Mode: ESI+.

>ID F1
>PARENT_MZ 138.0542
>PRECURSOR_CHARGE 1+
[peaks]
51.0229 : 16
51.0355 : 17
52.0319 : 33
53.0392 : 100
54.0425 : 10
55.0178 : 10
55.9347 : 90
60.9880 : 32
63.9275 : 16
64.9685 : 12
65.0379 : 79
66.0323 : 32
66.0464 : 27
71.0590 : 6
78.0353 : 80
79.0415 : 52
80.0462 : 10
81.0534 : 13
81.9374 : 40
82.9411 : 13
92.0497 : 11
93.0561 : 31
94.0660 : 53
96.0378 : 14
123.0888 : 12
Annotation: Ion formula C7H8NO2+; adduct and structure open. Elutes at 0.2 min.
Peak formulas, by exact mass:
  m/z 51.0229 C4H3+
  m/z 53.0392 C4H5+
  m/z 55.0178 C3H3O+
  m/z 65.0379 C5H5+
  m/z 66.0323 C4H4N+
  m/z 92.0497 C6H6N+
  m/z 94.0660 C6H8N+

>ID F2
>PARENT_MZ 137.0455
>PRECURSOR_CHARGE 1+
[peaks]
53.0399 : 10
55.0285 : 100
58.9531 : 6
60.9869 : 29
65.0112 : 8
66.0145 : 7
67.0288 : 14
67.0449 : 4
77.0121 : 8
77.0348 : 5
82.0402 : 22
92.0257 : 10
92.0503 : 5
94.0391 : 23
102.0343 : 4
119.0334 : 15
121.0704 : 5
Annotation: C5H5N4O+; most likely C5H4N4O as [M+H]+. No structure assigned. Elutes at 0.4 min.
Candidates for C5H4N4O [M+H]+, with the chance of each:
  Hypoxanthine, Oc1ncnc2nc[nH]c12, p=0.29
  Allopurinol, Oc1ncnc2n[nH]cc12, p=0.21
  8H-purin-2-ol, Oc1ncc2c(n1)=NCN=2, p=0.06
  1H-imidazo[4,5-d][1,2,6]oxadiazepine, C1=NOC=Nc2nc[nH]c21, p=0.04
  none of these, p=0.40
Peak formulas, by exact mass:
  m/z 55.0285 C2H3N2+
  m/z 67.0288 C3H3N2+
  m/z 77.0121 C4HN2+
  m/z 82.0402 C3H4N3+
  m/z 94.0391 C4H4N3+

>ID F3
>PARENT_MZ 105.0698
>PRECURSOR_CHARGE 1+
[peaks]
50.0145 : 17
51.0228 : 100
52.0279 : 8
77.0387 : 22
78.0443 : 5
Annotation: Ion formula C8H9+; adduct and structure open. Elutes at 0.6 min.
Peak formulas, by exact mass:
  m/z 51.0228 C4H3+
  m/z 77.0387 C6H5+

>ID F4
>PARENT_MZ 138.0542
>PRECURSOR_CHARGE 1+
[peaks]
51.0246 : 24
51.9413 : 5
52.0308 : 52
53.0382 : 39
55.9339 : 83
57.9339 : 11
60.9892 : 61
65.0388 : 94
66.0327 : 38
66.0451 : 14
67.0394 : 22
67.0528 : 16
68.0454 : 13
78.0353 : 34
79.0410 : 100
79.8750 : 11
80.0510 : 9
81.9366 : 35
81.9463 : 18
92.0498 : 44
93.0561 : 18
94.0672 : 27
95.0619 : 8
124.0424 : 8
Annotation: Ion formula C7H8NO2+; adduct and structure open. Elutes at 0.2 min.
Peak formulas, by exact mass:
  m/z 53.0382 C4H5+
  m/z 65.0388 C5H5+
  m/z 66.0327 C4H4N+
  m/z 67.0528 C5H7+
  m/z 92.0498 C6H6N+

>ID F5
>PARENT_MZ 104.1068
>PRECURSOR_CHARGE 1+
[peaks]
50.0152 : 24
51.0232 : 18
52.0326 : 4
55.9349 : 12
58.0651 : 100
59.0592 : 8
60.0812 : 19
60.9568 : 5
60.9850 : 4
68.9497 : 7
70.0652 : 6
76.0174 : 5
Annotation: Ion formula C5H14NO+; adduct and structure open. Likely class: Organonitrogen compounds. Elutes at 0.4 min.
Peak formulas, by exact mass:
  m/z 58.0651 C3H8N+
  m/z 60.0812 C3H10N+
  m/z 70.0652 C4H8N+

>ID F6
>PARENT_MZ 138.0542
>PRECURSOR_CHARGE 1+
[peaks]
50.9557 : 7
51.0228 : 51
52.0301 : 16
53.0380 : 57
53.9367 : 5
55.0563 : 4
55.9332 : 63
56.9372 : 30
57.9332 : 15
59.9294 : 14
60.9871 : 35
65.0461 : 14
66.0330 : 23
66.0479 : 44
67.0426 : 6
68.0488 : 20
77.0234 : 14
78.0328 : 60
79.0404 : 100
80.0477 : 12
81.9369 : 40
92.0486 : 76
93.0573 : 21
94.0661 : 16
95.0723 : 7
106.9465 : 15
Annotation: Ion formula C7H8NO2+; adduct and structure open. Elutes at 0.2 min.
Peak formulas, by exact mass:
  m/z 51.0228 C4H3+
  m/z 53.0380 C4H5+
  m/z 66.0330 C4H4N+
  m/z 68.0488 C4H6N+
  m/z 78.0328 C5H4N+
  m/z 92.0486 C6H6N+
  m/z 94.0661 C6H8N+

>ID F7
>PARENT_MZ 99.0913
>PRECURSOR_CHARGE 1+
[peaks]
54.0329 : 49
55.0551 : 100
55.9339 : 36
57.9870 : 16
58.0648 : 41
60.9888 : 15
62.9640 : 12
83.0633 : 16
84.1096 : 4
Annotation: Ion formula C5H11N2+; adduct and structure open. Elutes at 0.3 min.
Peak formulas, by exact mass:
  m/z 54.0329 C3H4N+
  m/z 55.0551 C4H7+
  m/z 58.0648 C3H8N+

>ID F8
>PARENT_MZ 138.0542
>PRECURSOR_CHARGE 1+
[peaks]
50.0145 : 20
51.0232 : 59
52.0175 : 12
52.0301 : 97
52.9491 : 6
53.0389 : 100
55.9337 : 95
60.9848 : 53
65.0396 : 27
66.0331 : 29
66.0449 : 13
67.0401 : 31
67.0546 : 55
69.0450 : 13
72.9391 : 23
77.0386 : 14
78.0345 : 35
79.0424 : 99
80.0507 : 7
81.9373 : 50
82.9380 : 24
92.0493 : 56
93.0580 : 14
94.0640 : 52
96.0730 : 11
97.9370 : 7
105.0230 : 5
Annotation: Ion formula C7H8NO2+; adduct and structure open. Elutes at 0.1 min.
Peak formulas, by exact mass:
  m/z 51.0232 C4H3+
  m/z 52.0175 C3H2N+
  m/z 53.0389 C4H5+
  m/z 65.0396 C5H5+
  m/z 66.0331 C4H4N+
  m/z 67.0546 C5H7+
  m/z 77.0386 C6H5+
  m/z 78.0345 C5H4N+
  m/z 80.0507 C5H6N+
  m/z 92.0493 C6H6N+
  m/z 94.0640 C6H8N+

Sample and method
Species named by the depositors: Marine sponges, algae and tunicates
Study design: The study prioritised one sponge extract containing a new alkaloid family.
Extract: n-BuOH partition of EtOH extract
Method: UPLC-QTOF MS/MS, Agilent 6545
Material: marine sponge n-BuOH extract
Dataset: Marine Specimens Lab
